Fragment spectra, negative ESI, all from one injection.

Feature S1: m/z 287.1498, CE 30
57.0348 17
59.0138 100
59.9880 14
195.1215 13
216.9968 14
Composition C14H23O6-; not identified further. Estimated probability 0.91. Elutes at 28.8 min.

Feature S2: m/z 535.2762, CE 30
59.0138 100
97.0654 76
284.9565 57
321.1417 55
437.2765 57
No confident match or formula. Elutes at 28.8 min.

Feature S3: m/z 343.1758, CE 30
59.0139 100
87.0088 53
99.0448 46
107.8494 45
Composition C17H27O7-; not identified further. Estimated probability 0.95. Elutes at 28.8 min.

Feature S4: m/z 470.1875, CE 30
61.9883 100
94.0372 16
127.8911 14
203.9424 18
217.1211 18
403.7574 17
Not annotated. Elutes at 28.8 min.

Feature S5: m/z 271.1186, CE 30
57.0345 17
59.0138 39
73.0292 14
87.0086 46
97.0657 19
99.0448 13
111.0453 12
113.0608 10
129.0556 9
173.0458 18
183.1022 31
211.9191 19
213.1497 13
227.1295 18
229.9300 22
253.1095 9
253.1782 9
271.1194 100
Composition C13H19O6-; not identified further. Estimated probability 0.98. Elutes at 28.8 min.

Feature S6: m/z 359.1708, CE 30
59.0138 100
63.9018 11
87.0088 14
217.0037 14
Composition C17H27O8-; not identified further. Estimated probability 0.91. Elutes at 28.8 min.

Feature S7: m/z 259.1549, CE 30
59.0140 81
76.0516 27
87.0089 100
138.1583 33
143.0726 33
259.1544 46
Composition C13H23O5-; not identified further. Estimated probability 0.91. Elutes at 28.8 min.

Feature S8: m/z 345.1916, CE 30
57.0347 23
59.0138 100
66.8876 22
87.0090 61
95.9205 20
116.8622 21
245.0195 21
Composition C17H29O7-; not identified further. Estimated probability 0.98. Elutes at 28.8 min.

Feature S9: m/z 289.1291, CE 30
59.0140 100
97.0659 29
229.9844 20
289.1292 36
Composition C13H21O7-; not identified further. Estimated probability 0.97. Elutes at 28.8 min.

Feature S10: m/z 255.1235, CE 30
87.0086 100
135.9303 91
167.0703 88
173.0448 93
Composition C13H19O5-; not identified further. Estimated probability 0.93. Elutes at 28.8 min.

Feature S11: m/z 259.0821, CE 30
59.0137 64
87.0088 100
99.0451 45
Composition C11H15O7-; not identified further. Estimated probability 0.99. Elutes at 28.8 min.

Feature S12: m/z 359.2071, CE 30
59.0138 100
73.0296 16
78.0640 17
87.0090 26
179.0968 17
Composition C18H31O7-; not identified further. Estimated probability 0.94. Elutes at 28.8 min.

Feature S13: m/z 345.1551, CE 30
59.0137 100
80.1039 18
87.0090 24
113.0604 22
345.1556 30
Composition C16H25O8-; not identified further. Estimated probability 0.92. Elutes at 28.9 min.

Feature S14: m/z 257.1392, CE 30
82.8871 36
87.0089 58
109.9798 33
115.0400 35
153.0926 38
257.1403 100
Composition C13H21O5-; not identified further. Estimated probability 0.92. Elutes at 28.9 min.

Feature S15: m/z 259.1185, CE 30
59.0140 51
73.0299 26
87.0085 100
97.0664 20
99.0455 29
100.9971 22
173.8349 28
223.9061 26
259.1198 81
Composition C12H19O6-; not identified further. Estimated probability 0.99. Elutes at 28.9 min.

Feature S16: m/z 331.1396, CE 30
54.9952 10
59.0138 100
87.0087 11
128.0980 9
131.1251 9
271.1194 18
Composition C15H23O8-; not identified further. Estimated probability 0.99. Elutes at 28.9 min.

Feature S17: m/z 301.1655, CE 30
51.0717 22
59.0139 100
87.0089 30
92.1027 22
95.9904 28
Composition C15H25O6-; not identified further. Estimated probability 0.98. Elutes at 28.9 min.

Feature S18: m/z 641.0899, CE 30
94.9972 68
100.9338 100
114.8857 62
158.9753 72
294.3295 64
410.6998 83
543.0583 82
Not annotated. Elutes at 28.9 min.

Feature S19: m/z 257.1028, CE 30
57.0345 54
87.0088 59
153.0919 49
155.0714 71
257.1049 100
Composition C12H17O6-; not identified further. Estimated probability 0.97. Elutes at 28.9 min.

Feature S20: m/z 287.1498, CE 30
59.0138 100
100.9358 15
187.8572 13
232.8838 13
Composition C14H23O6-; not identified further. Estimated probability 0.90. Elutes at 28.9 min.

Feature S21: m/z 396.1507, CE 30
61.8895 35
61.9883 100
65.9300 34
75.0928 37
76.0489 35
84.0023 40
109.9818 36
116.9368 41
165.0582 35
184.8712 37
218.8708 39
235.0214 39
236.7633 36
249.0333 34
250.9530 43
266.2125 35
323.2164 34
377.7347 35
No annotation. Elutes at 28.9 min.

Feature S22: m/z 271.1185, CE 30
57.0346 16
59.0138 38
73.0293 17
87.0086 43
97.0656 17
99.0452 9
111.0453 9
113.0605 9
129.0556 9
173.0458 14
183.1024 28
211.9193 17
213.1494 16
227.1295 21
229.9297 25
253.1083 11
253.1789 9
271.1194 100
Composition C13H19O6-; not identified further. Estimated probability 0.98. Elutes at 28.9 min.

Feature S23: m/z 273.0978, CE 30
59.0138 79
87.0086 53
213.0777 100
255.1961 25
Composition C12H17O7-; not identified further. Estimated probability 0.99. Elutes at 28.9 min.

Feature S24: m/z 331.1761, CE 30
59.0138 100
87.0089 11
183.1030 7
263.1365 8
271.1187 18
Composition C16H27O7-; not identified further. Estimated probability 0.98. Elutes at 28.9 min.

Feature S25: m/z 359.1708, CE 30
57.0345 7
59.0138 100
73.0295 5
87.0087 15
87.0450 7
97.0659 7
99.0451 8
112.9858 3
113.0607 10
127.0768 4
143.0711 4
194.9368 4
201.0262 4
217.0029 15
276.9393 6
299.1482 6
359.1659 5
Composition C17H27O8-; not identified further. Estimated probability 0.98. Elutes at 28.9 min.

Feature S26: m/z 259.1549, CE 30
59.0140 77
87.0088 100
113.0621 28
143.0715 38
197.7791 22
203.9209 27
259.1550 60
Composition C13H23O5-; not identified further. Estimated probability 0.99. Elutes at 28.9 min.

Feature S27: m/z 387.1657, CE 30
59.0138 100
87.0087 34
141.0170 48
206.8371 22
Composition C18H27O9-; not identified further. Estimated probability 0.90. Elutes at 28.9 min.

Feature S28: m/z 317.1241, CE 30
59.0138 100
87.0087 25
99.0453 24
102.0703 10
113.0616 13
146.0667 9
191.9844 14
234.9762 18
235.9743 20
Composition C14H21O8-; not identified further. This ion alone may not settle the call. Estimated probability 0.94. Elutes at 28.9 min.

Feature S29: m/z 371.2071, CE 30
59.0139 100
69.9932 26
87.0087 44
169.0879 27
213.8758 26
Composition C19H31O7-; not identified further. Estimated probability 0.96. Elutes at 28.9 min.

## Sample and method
Sample origin: Caenorhabditis elegans
Acquired on: Thermo Orbitrap ID-X Tribrid
Genotype: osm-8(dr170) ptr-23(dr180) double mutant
Method: negative mode lipidomics, C18
Material: whole worms (day 1 adults)
Time: day 1 adult
Medium: NGM plates with OP50, 51 mM NaCl
Sample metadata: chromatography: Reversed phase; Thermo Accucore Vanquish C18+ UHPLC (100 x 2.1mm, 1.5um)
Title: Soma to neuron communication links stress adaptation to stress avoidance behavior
